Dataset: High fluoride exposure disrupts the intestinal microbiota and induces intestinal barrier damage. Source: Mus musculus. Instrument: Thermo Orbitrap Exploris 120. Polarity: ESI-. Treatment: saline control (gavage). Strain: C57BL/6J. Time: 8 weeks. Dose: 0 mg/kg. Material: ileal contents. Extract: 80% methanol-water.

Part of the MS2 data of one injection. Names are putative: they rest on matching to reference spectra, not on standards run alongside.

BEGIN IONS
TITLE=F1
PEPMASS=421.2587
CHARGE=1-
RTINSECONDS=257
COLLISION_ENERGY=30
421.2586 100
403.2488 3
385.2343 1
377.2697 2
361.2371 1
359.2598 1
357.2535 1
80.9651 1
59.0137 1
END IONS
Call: Composition C24H37O6-; not identified further.
Peaks:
59.0137: C2H3O2-
361.2371: C22H33O4- (C2H4O2 lost)
377.2697: C23H37O4- (CO2 lost)
403.2488: C24H35O5- (H2O lost)
421.2586: C24H37O6- (precursor)

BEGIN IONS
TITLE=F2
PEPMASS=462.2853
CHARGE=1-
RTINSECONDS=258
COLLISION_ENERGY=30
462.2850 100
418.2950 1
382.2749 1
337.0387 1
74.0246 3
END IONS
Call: Ion C26H40NO6-, likely [M-H]- of C26H41NO6; structure open. Likely class: Steroids and steroid derivatives.
Structure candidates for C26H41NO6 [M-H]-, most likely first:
CC(CCC(=O)NCC(=O)O)C1CCC2C3C(O)CC4CC(=O)CCC4(C)C3CC(O)C12C (in silico) (11%)
something else (89%)
Peaks:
74.0246: C2H4NO2-
382.2749: C25H36NO2- (CH4O4 lost)
418.2950: C25H40NO4- (CO2 lost)
462.2850: C26H40NO6- (precursor)

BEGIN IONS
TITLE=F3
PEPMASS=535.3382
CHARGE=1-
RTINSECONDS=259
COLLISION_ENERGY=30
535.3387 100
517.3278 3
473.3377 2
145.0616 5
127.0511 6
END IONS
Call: [M-H]- of C29H48N2O7: Gln-CA, CC(CCC(=O)NC(CCC(N)=O)C(=O)O)C1CCC2C3C(O)CC4CC(O)CCC4(C)C3CC(O)C12C, or an isomer much like it.
Peaks:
127.0511: C5H7N2O2-
145.0616: C5H9N2O3-
473.3377: C28H45N2O4- (CH2O3 lost)
517.3278: C29H45N2O6- (H2O lost)
535.3387: C29H47N2O7- (precursor)

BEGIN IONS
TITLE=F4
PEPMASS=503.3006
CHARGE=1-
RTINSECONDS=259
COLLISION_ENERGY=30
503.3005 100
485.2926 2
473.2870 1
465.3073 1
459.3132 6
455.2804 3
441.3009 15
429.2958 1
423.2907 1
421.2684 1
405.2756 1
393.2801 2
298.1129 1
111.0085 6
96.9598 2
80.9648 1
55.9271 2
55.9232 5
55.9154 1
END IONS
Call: Ion C29H43O7-, likely [M-H]- of C29H44O7; structure open.
Peaks:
111.0085: C5H3O3-
393.2801: C27H37O2-
423.2907: C28H39O3- (CH4O4 lost)
441.3009: C28H41O4- (CH2O3 lost)
455.2804: C28H39O5- (CH4O2 lost)
503.3005: C29H43O7- (precursor)

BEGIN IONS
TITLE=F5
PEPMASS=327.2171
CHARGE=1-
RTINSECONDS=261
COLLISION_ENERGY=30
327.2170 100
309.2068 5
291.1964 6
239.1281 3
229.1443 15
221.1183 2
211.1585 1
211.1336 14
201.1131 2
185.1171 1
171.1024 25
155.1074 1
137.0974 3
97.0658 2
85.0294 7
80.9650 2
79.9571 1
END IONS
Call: Tentative: FA 18:2;O3 (C18H32O5, [M-H]-).
Peaks:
85.0294: C4H5O2-
97.0658: C6H9O-
137.0974: C9H13O-
171.1024: C9H15O3-
185.1171: C10H17O3-
211.1336: C12H19O3-
229.1443: C12H21O4- (C6H10O lost)
239.1281: C13H19O4- (C5H12O lost)
291.1964: C18H27O3- (2 H2O lost)
327.2170: C18H31O5- (precursor)

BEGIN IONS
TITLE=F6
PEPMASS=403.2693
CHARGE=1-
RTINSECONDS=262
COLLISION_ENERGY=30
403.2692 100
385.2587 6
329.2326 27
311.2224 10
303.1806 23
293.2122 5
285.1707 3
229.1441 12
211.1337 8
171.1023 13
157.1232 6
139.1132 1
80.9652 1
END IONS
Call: Composition C21H39O7-; not identified further.
Peaks:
139.1132: C9H15O-
157.1232: C9H17O2-
171.1023: C9H15O3-
211.1337: C12H19O3-
229.1441: C12H21O4-
285.1707: C15H25O5-
293.2122: C18H29O3-
303.1806: C15H27O6-
311.2224: C18H31O4- (C3H8O3 lost)
329.2326: C18H33O5- (C3H6O2 lost)
385.2587: C21H37O6- (H2O lost)
403.2692: C21H39O7- (precursor)

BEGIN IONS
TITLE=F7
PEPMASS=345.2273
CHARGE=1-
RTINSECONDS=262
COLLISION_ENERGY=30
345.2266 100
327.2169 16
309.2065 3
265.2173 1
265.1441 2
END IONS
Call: Ion C18H33O6-, likely [M-H]- of C18H34O6; structure open.
Structure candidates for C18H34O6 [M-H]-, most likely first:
Phloionic acid, O=C(O)CCCCCCCC(O)C(O)CCCCCCCC(=O)O (23%)
O=C(O)CCCCCCCCC(O)C(O)CCCCCCC(=O)O (in silico) (5%)
13-(2,3-dihydroxycyclopentyl)-6,7-dihydroxytridecanoic acid, O=C(O)CCCCC(O)C(O)CCCCCCC1CCC(O)C1O (4%)
O=C(O)CCCCCCCCCC(O)C(O)CCCCCC(=O)O (in silico) (3%)
something else (65%)
Peaks:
265.1441: C15H21O4- (C3H12O2 lost)
265.2173: C17H29O2- (CH4O4 lost)
309.2065: C18H29O4- (2 H2O lost)
327.2169: C18H31O5- (H2O lost)
345.2266: C18H33O6- (precursor)

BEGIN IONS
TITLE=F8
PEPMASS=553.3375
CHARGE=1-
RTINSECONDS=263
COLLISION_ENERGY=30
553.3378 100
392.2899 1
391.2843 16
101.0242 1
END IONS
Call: Ion C30H49O9-, likely [M-H]- of C30H50O9; structure open.
Structure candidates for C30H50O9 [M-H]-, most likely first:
CC(CCC(=O)O)C1CCC2C3CC(OC4OC(CO)C(O)C(O)C4O)C4CC(O)CCC4(C)C3CCC12C (19%)
CC(CCC(=O)O)C1CCC2C3CCC4CC(OC5OC(CO)C(O)C(O)C5O)CCC4(C)C3CC(O)C12C (12%)
chenodeoxycholic acid-3-O-glucoside, CC(CCC(=O)O)C1CCC2C3C(O)CC4CC(OC5OC(CO)C(O)C(O)C5O)CCC4(C)C3CCC12C (4%)
something else (65%)
Peaks:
101.0242: C4H5O3-
391.2843: C24H39O4-
553.3378: C30H49O9- (precursor)
